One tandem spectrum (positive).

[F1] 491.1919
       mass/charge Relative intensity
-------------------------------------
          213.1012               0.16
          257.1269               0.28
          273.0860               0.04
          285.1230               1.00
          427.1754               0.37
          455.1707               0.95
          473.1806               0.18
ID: Ion C26H27N4O6+, likely [M+H]+ of C26H26N4O6; structure open. Confidence 0.98. RT 6.3 min.
Peak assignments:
- 473.1806 C26H25N4O5+ (loss of H2O)
- 455.1707 C26H23N4O4+ (loss of 2 H2O)
- 427.1754 C25H23N4O3+ (loss of CH2O2 + H2O)
- 285.1230 C16H17N2O3+
- 273.0860 C14H13N2O4+
- 213.1012 C13H13N2O+

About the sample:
Organism: Penicillium atrosanguineum
Acquired on: 6545 Q-TOF LC/MS
Study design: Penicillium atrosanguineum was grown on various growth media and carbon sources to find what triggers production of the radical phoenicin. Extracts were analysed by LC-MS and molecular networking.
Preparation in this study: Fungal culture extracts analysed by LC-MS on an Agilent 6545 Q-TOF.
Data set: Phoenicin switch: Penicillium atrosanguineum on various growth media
